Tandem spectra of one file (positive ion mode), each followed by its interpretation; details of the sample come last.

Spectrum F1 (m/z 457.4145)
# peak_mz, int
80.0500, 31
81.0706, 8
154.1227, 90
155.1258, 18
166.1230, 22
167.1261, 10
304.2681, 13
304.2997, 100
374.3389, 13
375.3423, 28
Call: Ion formula C30H53N2O+; adduct and structure open. RT = 6.6 min.
Peak assignments: m/z 304.2997 C21H38N+; m/z 166.1230 C10H16NO+; m/z 154.1227 C9H16NO+; m/z 81.0706 C6H9+; m/z 80.0500 C5H6N+

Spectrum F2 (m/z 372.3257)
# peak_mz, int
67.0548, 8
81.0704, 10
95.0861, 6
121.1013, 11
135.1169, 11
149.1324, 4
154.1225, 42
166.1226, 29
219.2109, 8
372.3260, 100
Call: Ion formula C25H42NO+; adduct and structure open. RT = 6.6 min.
Peak assignments: m/z 372.3260 precursor; m/z 219.2109 C16H27+; m/z 166.1226 C10H16NO+; m/z 154.1225 C9H16NO+; m/z 149.1324 C11H17+; m/z 135.1169 C10H15+; m/z 121.1013 C9H13+; m/z 95.0861 C7H11+; m/z 81.0704 C6H9+; m/z 67.0548 C5H7+

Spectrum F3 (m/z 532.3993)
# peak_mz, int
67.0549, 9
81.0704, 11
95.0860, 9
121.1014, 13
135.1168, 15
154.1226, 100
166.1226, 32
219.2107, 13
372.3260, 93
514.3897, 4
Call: Ion formula C32H54NO5+; adduct and structure open. RT = 6.7 min.
Peak assignments: m/z 514.3897 C32H52NO4+ (loss of H2O); m/z 372.3260 C25H42NO+; m/z 219.2107 C16H27+; m/z 166.1226 C10H16NO+; m/z 154.1226 C9H16NO+; m/z 135.1168 C10H15+; m/z 121.1014 C9H13+; m/z 95.0860 C7H11+; m/z 81.0704 C6H9+; m/z 67.0549 C5H7+

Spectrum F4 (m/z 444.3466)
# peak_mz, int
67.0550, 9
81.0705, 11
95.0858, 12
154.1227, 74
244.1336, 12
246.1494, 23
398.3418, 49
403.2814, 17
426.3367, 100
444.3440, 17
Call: Ion formula C28H46NO3+; adduct and structure open. RT = 6.7 min.
Peak assignments: m/z 444.3440 precursor; m/z 426.3367 C28H44NO2+ (loss of H2O); m/z 398.3418 C27H44NO+ (loss of CH2O2); m/z 246.1494 C15H20NO2+; m/z 244.1336 C15H18NO2+; m/z 154.1227 C9H16NO+; m/z 95.0858 C7H11+; m/z 81.0705 C6H9+; m/z 67.0550 C5H7+

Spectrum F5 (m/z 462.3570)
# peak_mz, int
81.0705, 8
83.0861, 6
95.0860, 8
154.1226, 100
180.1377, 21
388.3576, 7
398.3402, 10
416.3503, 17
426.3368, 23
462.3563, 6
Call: Ion formula C28H48NO4+; adduct and structure open. RT = 6.7 min.
Peak assignments: m/z 462.3563 precursor; m/z 426.3368 C28H44NO2+ (loss of 2 H2O); m/z 388.3576 C26H46NO+ (loss of C2H2O3); m/z 180.1377 C11H18NO+; m/z 154.1226 C9H16NO+; m/z 95.0860 C7H11+; m/z 83.0861 C6H11+; m/z 81.0705 C6H9+

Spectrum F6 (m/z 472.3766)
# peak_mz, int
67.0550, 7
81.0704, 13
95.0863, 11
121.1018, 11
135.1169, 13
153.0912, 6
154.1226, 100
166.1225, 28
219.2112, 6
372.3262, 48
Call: Ion formula C30H50NO3+; adduct and structure open. RT = 6.7 min.
Peak assignments: m/z 372.3262 C25H42NO+; m/z 219.2112 C16H27+; m/z 166.1225 C10H16NO+; m/z 154.1226 C9H16NO+; m/z 153.0912 C9H13O2+; m/z 135.1169 C10H15+; m/z 121.1018 C9H13+; m/z 95.0863 C7H11+; m/z 81.0704 C6H9+; m/z 67.0550 C5H7+

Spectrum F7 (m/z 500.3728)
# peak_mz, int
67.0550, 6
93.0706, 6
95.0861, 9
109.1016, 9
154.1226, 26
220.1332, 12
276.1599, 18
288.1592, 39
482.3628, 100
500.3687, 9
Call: Best ion formula, uncertain: C31H50NO4+. RT = 6.7 min.
Peak assignments: m/z 500.3687 precursor; m/z 482.3628 C31H48NO3+ (loss of H2O); m/z 288.1592 C17H22NO3+; m/z 276.1599 C16H22NO3+; m/z 220.1332 C13H18NO2+; m/z 154.1226 C9H16NO+; m/z 109.1016 C8H13+; m/z 95.0861 C7H11+; m/z 93.0706 C7H9+; m/z 67.0550 C5H7+

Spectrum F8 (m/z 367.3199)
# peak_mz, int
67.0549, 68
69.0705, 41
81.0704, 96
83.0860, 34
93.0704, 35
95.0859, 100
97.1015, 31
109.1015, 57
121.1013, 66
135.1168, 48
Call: Ion formula C23H43O3+; adduct and structure open. RT = 6.7 min.
Peak assignments: m/z 135.1168 C10H15+; m/z 121.1013 C9H13+; m/z 109.1015 C8H13+; m/z 97.1015 C7H13+; m/z 95.0859 C7H11+; m/z 93.0704 C7H9+; m/z 83.0860 C6H11+; m/z 81.0704 C6H9+; m/z 69.0705 C5H9+; m/z 67.0549 C5H7+

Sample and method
Organism: Homo sapiens
Acquired on: Q Exactive
Sample: time: visit T3; clinical group: rheumatoid arthritis; method: C18 reverse phase, ESI positive, Q Exactive; extract: methanol-water (1:1); treatment: anti-inflammatory diet; material: feces
Study: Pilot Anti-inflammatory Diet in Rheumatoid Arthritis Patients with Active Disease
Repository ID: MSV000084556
